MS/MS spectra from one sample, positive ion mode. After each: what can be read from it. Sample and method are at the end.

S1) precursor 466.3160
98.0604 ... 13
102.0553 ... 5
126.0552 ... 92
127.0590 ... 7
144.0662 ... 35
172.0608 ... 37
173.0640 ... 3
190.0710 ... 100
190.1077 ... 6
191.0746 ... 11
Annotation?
Formula C26H43NO6 ([M+H]+), rings plus double bonds: 6. No structure assigned. Retention time: 4.6 min.
Fragment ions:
190.1077 C8H16NO4+
190.0710 C7H12NO5+
172.0608 C7H10NO4+
144.0662 C6H10NO3+
126.0552 C6H8NO2+
102.0553 C4H8NO2+
98.0604 C5H8NO+

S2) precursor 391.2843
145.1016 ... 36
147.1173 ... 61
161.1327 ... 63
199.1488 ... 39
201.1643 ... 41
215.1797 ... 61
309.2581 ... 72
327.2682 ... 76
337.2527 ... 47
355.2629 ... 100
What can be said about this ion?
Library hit: 12-Ketolithocholic acid; C24H38O4; [M+H]+; CC(CCC(=O)O)C1CCC2C3CCC4CC(O)CCC4(C)C3CC(=O)C12C. Stereochemistry is not determined. Compound class: Steroids and steroid derivatives. Retention time: 3.8 min.
Fragment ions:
355.2629 C24H35O2+ (2 H2O lost)
337.2527 C24H33O+ (3 H2O lost)
327.2682 C23H35O+ (CH2O2 + H2O lost)
309.2581 C23H33+ (CH6O4 lost)
215.1797 C16H23+
201.1643 C15H21+
199.1488 C15H19+
161.1327 C12H17+
147.1173 C11H15+
145.1016 C11H13+

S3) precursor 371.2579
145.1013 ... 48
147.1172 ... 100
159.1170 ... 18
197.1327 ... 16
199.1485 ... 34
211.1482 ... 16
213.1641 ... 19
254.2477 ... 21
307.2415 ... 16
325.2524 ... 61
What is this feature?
Composition C24H35O3+; not identified further. Likely class: Steroids and steroid derivatives. Retention time: 4.0 min.
Fragment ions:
325.2524 C23H33O+ (CH2O2 lost)
307.2415 C23H31+ (CH2O2 + H2O lost)
213.1641 C16H21+
211.1482 C16H19+
199.1485 C15H19+
197.1327 C15H17+
159.1170 C12H15+
147.1172 C11H15+
145.1013 C11H13+

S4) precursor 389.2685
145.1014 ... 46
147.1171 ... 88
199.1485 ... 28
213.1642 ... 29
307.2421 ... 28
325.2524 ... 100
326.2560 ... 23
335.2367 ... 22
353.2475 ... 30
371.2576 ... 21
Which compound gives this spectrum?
Composition C24H37O4+; not identified further. Likely class: Steroids and steroid derivatives. Retention time: 4.0 min.
Fragment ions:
371.2576 C24H35O3+ (H2O lost)
353.2475 C24H33O2+ (2 H2O lost)
335.2367 C24H31O+ (3 H2O lost)
325.2524 C23H33O+ (CH2O2 + H2O lost)
307.2421 C23H31+ (CH6O4 lost)
213.1642 C16H21+
199.1485 C15H19+
147.1171 C11H15+
145.1014 C11H13+

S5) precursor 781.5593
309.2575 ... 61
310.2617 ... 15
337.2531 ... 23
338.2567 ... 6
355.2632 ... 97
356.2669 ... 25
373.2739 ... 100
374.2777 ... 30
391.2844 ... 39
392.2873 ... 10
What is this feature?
Composition C48H77O8+; not identified further. Likely class: Steroids and steroid derivatives. Retention time: 4.0 min.
Fragment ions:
391.2844 C24H39O4+
373.2739 C24H37O3+
355.2632 C24H35O2+
337.2531 C24H33O+
309.2575 C23H33+

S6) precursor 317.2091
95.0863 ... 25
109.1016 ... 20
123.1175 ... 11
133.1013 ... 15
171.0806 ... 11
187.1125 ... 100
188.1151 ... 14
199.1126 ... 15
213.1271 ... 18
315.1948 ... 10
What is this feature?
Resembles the [M+H]+ spectrum of 1,4a-dimethyl-9-oxo-7-propan-2-yl-3,4,10,10a-tetrahydro-2H-phenanthrene-1-carboxylic acid (CC(C)c1ccc2c(c1)C(=O)CC1C(C)(C(=O)O)CCCC21C, m/z 315.1955); the precursor differs by +H2. Formula C20H28O3, [M+H]+. The scaffold is a hypothesis. Retention time: 4.6 min.
Fragment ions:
213.1271 C15H17O+
199.1126 C14H15O+
187.1125 C13H15O+
171.0806 C12H11O+
133.1013 C10H13+
109.1016 C8H13+
95.0863 C7H11+

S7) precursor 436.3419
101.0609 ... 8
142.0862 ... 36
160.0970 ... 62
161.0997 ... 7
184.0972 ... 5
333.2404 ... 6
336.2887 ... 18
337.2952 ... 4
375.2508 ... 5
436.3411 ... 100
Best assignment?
Composition C26H46NO4+; not identified further. Retention time: 4.1 min.
Fragment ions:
436.3411 precursor
336.2887 C21H38NO2+
184.0972 C9H14NO3+
160.0970 C7H14NO3+
142.0862 C7H12NO2+
101.0609 C5H9O2+

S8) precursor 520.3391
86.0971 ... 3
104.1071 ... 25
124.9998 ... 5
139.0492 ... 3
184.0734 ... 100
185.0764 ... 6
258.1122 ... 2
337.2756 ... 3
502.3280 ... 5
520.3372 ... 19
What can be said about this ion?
LPC 18:2, C26H50NO7P, [M+H]+; lysophosphatidylcholine by its class-specific fragments. Retention time: 4.6 min.
Fragment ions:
520.3372 precursor
502.3280 C26H49NO6P+ (H2O lost)
184.0734 C5H15NO4P+
124.9998 C2H6O4P+
104.1071 C5H14NO+

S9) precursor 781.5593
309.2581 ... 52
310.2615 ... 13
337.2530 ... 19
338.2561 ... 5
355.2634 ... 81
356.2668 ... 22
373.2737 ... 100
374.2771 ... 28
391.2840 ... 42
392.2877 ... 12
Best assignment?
Composition C48H77O8+; not identified further. Likely class: Steroids and steroid derivatives. Retention time: 4.0 min.
Fragment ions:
391.2840 C24H39O4+
373.2737 C24H37O3+
355.2634 C24H35O2+
337.2530 C24H33O+
309.2581 C23H33+

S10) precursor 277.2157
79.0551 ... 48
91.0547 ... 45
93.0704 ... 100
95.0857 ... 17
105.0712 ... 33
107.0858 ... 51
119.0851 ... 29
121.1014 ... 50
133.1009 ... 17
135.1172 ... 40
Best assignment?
Composition C18H29O2+; not identified further. Retention time: 4.5 min.
Fragment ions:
133.1009 C10H13+
119.0851 C9H11+
107.0858 C8H11+
105.0712 C8H9+
95.0857 C7H11+
93.0704 C7H9+
91.0547 C7H7+
79.0551 C6H7+

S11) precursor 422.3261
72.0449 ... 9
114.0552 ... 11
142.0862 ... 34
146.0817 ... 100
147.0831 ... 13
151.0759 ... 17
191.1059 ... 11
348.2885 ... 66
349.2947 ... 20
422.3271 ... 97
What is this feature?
Best ion formula, uncertain: C25H44NO4+. Retention time: 4.5 min.
Fragment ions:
422.3271 precursor
348.2885 C22H38NO2+ (C3H6O2 lost)
191.1059 C12H15O2+
151.0759 C9H11O2+
146.0817 C6H12NO3+
142.0862 C7H12NO2+
114.0552 C5H8NO2+
72.0449 C3H6NO+

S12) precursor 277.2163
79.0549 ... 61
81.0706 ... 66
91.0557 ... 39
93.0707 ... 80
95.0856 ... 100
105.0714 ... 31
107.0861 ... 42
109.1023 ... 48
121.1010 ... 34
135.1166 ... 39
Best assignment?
Composition C18H29O2+; not identified further. Retention time: 4.6 min.
Fragment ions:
109.1023 C8H13+
107.0861 C8H11+
105.0714 C8H9+
95.0856 C7H11+
93.0707 C7H9+
91.0557 C7H7+
81.0706 C6H9+
79.0549 C6H7+
